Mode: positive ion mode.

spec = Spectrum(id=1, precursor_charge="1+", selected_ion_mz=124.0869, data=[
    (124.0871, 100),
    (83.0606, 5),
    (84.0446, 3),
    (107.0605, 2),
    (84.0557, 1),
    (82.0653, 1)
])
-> The ion is C6H10N3+. RT 7.1 min.

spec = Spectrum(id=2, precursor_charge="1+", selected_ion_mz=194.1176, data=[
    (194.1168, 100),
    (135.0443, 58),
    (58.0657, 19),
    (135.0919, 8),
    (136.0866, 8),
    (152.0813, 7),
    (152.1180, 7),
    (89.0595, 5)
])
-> The ion is C11H16NO2+. RT 7.4 min.
Structure candidates for C11H16NO2 [M]+, most likely first: (4-carboxyphenyl)methyl-trimethylazanium, C[N+](C)(C)Cc1ccc(C(=O)O)cc1 (41%); something else (59%)

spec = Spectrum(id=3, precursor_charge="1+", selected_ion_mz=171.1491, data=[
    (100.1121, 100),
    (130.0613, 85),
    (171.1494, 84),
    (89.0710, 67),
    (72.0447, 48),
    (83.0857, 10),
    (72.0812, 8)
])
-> Likely formula C9H18N2O ([M+H]+, ion C9H19N2O+). RT 6.2 min.

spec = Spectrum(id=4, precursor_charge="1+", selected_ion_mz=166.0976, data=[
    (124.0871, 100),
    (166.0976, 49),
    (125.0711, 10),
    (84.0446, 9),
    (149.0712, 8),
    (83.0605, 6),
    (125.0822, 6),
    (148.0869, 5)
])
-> The ion is C8H12N3O+. RT 6.0 min.

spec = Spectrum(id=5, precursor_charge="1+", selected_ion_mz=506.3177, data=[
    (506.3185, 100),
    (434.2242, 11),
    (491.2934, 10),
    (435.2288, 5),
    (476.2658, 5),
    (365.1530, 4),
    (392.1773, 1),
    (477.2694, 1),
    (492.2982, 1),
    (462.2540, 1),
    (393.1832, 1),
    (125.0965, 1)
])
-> No annotation. RT 6.5 min.

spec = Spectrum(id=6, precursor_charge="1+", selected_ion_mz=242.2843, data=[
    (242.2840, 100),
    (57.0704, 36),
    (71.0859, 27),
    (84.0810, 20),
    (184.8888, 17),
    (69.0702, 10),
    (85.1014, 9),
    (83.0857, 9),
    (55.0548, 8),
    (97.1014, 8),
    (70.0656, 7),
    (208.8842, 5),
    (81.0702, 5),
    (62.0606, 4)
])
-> The ion is C16H36N+. May be an in-source fragment. RT 5.6 min.

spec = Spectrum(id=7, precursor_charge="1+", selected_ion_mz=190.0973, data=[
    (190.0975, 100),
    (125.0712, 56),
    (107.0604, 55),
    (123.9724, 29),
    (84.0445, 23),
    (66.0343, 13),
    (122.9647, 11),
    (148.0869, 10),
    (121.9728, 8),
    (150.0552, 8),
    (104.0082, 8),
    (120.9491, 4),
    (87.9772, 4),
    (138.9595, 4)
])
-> Likely formula C10H11N3O ([M+H]+, ion C10H12N3O+). RT 6.6 min.
Structure candidates for C10H11N3O [M+H]+, most likely first: Cc1cc(C)n2c(=O)cc(C)nc2n1 (in silico) (20%); something else (80%)

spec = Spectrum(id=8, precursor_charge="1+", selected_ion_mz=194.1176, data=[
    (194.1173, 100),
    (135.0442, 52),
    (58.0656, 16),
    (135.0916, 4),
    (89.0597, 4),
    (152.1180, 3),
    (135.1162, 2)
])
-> The ion is C11H16NO2+. RT 5.8 min.
Structure candidates for C11H16NO2 [M]+, most likely first: (4-carboxyphenyl)methyl-trimethylazanium, C[N+](C)(C)Cc1ccc(C(=O)O)cc1 (41%); something else (59%)

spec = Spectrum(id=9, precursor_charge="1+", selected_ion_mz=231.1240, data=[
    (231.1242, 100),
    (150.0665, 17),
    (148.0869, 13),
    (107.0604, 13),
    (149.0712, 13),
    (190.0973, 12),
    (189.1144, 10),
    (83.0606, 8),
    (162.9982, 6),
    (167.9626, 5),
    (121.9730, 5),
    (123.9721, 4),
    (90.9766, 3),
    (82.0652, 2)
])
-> The ion is C12H15N4O+. RT 7.1 min.

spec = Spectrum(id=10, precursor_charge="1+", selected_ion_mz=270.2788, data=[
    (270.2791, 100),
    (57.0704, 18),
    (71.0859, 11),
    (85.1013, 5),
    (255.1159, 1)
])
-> The ion is C17H36NO+. RT 5.6 min.

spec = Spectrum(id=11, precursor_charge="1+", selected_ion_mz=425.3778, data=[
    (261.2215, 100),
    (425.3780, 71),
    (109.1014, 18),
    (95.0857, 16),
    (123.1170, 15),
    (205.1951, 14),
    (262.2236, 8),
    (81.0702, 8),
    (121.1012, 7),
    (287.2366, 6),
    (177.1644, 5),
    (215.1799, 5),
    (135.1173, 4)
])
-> The ion is C30H49O+. RT 6.7 min.

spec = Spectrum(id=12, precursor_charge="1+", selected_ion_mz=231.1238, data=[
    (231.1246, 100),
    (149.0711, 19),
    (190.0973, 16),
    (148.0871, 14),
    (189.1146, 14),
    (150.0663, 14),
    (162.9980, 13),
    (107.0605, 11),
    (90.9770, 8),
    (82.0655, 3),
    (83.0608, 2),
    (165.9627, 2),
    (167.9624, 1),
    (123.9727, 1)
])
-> The ion is C12H15N4O+. RT 7.3 min.

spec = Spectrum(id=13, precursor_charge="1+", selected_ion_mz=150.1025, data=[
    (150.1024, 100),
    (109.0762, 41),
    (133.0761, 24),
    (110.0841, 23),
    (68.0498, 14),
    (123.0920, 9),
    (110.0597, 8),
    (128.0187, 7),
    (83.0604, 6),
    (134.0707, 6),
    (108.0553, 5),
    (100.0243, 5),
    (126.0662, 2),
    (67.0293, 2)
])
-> The ion is C8H12N3+. RT 7.2 min.

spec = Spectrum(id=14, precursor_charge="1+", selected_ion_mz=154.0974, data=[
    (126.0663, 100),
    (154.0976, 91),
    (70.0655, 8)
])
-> The ion is C7H12N3O+. RT 6.1 min.

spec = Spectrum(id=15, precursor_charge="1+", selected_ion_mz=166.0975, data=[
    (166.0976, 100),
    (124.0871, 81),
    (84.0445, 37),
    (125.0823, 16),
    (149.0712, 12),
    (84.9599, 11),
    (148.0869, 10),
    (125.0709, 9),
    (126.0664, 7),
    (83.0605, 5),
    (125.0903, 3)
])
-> The ion is C8H12N3O+. RT 6.2 min.

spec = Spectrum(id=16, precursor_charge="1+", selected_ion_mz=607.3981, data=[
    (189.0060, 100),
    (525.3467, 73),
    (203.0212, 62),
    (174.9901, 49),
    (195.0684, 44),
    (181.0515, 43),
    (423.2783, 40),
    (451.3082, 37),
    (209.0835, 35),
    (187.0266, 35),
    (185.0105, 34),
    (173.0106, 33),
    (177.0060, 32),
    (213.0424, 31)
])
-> No annotation. RT 6.5 min.

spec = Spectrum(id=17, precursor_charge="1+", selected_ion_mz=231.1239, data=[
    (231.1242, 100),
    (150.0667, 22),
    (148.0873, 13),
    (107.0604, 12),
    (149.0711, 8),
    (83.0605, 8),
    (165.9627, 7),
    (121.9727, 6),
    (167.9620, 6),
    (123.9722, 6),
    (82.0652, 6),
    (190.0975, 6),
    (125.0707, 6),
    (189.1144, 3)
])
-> Likely formula C12H14N4O ([M+H]+, ion C12H15N4O+). RT 6.8 min.
Structure candidates for C12H14N4O [M+H]+, most likely first: Cc1cc(-n2c(C)nc(C)cc2=O)nc(C)n1 (in silico) (6%); Cc1cc(N2N=C(C3CC3)CC2=O)nc(C)n1 (4%); something else (90%)

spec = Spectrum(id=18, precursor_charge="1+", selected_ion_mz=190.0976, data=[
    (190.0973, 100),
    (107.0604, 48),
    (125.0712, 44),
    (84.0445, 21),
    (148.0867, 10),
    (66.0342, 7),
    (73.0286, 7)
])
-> Likely formula C10H11N3O ([M+H]+, ion C10H12N3O+). RT 6.1 min.
Structure candidates for C10H11N3O [M+H]+, most likely first: Cc1cc(C)n2c(=O)cc(C)nc2n1 (in silico) (20%); something else (80%)

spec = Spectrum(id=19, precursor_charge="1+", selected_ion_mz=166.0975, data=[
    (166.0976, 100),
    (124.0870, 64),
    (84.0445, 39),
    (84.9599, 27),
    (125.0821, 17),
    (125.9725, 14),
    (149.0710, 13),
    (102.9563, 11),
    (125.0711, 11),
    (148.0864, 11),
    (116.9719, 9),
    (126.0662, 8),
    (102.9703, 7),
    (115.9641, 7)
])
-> The ion is C8H12N3O+. RT 6.4 min.

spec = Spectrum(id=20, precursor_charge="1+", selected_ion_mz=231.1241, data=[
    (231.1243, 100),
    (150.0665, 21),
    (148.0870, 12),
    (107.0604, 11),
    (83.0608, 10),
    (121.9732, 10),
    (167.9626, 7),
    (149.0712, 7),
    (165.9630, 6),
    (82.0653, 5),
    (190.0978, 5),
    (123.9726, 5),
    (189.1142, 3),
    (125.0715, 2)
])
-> Likely formula C12H14N4O ([M+H]+, ion C12H15N4O+). RT 7.0 min.
Structure candidates for C12H14N4O [M+H]+, most likely first: Cc1cc(-n2c(C)nc(C)cc2=O)nc(C)n1 (in silico) (6%); Cc1cc(N2N=C(C3CC3)CC2=O)nc(C)n1 (4%); something else (90%)

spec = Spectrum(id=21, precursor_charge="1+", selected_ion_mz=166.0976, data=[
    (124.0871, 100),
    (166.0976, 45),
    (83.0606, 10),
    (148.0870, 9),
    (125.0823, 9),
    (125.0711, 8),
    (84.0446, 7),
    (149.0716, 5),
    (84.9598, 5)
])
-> Likely formula C8H11N3O ([M+H]+, ion C8H12N3O+). RT 5.7 min.
Structure candidates for C8H11N3O [M+H]+, most likely first: N-(2,5-dimethylpyrimidin-4-yl)acetamide, CC(=O)Nc1nc(C)ncc1C (in silico) (9%); CC(=O)Nc1cnc(C)nc1C (in silico) (4%); CC(=O)Nc1nc(C)cnc1C (in silico) (4%); something else (83%)

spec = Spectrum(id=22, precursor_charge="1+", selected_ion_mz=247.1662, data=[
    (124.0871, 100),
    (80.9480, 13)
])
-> The ion is C12H19N6+. RT 7.4 min.

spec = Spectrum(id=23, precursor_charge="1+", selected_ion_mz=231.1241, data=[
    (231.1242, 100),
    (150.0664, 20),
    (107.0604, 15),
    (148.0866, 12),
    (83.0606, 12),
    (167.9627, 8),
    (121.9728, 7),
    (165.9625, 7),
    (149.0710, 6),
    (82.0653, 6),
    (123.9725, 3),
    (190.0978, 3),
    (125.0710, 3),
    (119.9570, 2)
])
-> Likely formula C12H14N4O ([M+H]+, ion C12H15N4O+). RT 6.6 min.
Structure candidates for C12H14N4O [M+H]+, most likely first: Cc1cc(-n2c(C)nc(C)cc2=O)nc(C)n1 (in silico) (6%); Cc1cc(N2N=C(C3CC3)CC2=O)nc(C)n1 (4%); something else (90%)

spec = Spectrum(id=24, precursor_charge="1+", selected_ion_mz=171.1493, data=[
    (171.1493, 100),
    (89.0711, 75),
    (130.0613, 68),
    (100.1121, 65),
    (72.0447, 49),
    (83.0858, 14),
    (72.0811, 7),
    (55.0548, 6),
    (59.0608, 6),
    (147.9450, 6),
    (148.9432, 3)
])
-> Likely formula C9H18N2O ([M+H]+, ion C9H19N2O+). RT 5.6 min.

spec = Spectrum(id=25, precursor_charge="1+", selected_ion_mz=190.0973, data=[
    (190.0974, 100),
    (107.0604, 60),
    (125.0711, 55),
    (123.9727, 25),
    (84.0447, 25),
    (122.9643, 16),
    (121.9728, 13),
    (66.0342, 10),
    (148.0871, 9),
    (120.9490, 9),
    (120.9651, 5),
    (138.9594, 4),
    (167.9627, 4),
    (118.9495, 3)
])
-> Likely formula C10H11N3O ([M+H]+, ion C10H12N3O+). RT 6.5 min.
Structure candidates for C10H11N3O [M+H]+, most likely first: Cc1cc(C)n2c(=O)cc(C)nc2n1 (in silico) (20%); something else (80%)

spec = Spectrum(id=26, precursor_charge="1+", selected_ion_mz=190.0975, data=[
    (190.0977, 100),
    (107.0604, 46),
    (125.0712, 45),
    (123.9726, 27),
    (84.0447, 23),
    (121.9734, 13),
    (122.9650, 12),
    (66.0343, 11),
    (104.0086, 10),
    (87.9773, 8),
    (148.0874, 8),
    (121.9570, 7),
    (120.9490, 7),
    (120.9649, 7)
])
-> Likely formula C10H11N3O ([M+H]+, ion C10H12N3O+). RT 6.8 min.
Structure candidates for C10H11N3O [M+H]+, most likely first: Cc1cc(C)n2c(=O)cc(C)nc2n1 (in silico) (20%); something else (80%)

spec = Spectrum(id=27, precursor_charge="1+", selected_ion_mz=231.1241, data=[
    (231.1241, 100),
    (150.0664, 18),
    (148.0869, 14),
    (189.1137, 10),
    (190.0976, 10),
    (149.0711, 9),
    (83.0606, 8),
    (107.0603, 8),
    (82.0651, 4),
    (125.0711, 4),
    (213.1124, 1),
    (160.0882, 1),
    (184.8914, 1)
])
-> The ion is C12H15N4O+. RT 5.9 min.

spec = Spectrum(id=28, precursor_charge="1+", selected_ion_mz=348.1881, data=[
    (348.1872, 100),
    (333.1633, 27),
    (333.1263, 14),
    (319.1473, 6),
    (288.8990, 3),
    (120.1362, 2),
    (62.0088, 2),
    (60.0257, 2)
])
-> Unassigned. RT 6.3 min.

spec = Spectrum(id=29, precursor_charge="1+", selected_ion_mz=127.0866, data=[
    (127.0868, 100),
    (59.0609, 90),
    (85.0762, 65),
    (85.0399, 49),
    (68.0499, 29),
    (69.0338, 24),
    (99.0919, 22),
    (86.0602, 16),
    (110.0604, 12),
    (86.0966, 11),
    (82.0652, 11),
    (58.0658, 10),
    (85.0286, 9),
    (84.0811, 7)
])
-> The ion is C6H11N2O+. RT 7.3 min.

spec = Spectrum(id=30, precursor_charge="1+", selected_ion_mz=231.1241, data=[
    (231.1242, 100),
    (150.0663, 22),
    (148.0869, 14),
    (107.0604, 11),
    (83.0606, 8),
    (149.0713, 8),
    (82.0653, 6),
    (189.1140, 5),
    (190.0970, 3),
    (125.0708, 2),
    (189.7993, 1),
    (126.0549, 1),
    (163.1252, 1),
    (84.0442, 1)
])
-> Likely formula C12H14N4O ([M+H]+, ion C12H15N4O+). RT 6.1 min.

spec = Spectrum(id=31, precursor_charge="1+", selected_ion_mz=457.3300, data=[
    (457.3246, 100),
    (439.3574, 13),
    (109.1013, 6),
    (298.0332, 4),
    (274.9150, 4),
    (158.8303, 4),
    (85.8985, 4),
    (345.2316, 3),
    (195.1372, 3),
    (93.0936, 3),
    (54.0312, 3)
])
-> No confident match or formula. RT 5.9 min.

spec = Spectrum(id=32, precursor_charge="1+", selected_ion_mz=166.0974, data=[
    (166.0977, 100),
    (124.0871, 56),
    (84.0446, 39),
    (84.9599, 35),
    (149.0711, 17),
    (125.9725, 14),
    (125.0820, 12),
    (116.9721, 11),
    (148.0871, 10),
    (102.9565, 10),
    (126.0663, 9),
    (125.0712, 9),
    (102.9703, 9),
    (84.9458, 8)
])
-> The ion is C8H12N3O+. RT 6.6 min.

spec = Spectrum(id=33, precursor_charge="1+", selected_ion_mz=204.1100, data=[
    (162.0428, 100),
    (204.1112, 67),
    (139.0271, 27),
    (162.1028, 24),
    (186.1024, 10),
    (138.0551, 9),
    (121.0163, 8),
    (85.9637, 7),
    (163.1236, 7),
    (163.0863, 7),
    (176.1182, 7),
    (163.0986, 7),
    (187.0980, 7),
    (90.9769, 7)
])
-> Unknown. RT 7.2 min.

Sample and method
Source given for the study: environmental samples
Mass spectrometer: Q Exactive
Preparation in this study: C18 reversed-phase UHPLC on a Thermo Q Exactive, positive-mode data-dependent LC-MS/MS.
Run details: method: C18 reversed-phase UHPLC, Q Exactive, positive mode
Study: EMP 500 Metabolomics
